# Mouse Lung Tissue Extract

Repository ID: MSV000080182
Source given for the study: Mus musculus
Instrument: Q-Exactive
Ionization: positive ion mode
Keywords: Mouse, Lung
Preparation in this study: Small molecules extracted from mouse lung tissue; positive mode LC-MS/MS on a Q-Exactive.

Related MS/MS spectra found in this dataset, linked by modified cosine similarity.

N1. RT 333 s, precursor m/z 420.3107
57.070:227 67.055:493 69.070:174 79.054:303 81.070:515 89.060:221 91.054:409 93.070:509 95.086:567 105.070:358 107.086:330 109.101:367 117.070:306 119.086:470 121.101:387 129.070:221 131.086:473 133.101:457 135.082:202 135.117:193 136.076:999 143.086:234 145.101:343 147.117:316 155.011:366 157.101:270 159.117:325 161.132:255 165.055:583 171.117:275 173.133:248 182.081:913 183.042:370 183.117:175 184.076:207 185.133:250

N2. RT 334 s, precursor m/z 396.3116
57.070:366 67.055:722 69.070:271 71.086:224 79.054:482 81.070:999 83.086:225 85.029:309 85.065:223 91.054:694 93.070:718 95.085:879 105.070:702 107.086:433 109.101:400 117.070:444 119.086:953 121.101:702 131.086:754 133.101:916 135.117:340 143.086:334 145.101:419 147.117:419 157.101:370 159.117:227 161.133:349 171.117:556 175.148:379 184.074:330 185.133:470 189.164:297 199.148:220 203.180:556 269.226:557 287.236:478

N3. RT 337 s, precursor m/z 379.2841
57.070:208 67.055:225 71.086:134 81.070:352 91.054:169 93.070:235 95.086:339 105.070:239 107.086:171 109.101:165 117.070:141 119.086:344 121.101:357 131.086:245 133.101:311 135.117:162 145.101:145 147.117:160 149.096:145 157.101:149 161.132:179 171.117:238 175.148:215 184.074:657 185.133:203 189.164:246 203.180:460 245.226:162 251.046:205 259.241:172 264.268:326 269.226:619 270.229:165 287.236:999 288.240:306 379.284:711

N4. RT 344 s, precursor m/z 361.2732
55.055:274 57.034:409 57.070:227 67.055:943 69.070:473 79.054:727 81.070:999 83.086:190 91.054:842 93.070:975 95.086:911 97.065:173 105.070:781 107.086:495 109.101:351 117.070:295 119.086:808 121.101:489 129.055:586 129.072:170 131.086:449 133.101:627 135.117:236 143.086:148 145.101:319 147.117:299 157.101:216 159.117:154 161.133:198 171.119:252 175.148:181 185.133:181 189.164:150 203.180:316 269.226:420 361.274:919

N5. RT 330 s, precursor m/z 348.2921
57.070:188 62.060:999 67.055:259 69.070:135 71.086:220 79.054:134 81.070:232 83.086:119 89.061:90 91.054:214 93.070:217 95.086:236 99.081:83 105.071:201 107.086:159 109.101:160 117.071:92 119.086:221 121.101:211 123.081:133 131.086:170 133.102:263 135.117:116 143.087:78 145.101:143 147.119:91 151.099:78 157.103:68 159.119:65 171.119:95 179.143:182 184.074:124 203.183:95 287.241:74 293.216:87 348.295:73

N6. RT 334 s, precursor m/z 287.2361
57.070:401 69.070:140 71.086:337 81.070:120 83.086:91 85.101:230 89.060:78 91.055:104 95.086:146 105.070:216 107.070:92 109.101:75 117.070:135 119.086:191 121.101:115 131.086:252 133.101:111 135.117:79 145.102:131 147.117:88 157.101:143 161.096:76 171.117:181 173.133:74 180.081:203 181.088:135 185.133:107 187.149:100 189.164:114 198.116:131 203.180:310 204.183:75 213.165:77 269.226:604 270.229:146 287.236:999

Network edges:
N2 vs N4: delta m/z 35.038, +H5NO
N2 vs N3: delta m/z 17.028, +H3N
N2 vs N6: delta m/z 109.076, +C3H11NO3
N1 vs N2: delta m/z 23.999, +C2
N2 vs N5: delta m/z 48.020, +CH4O2

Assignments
N2: [M+NH4]+ of C23H38O4. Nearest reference: MG 20:4; the fit is partial. Compound class: monoacylglycerol.
N4: Composition C23H37O3+; not identified further.
N3: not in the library; C23H39O4+, related to N2 by -H3N.
N6: Composition C20H31O+; not identified further.
N1: C25H42NO4+; most likely C25H41NO4 as [M+H]+. No structure assigned.
N5: Peaks explained: 133.102 C10H13+, 95.086 C7H11+, 67.055 C5H7+, 62.060 C2H8NO+. Level 3: C22H37NO2 | [M+H]+ | NAE 20:4 or isomer. (N-acylethanolamine)
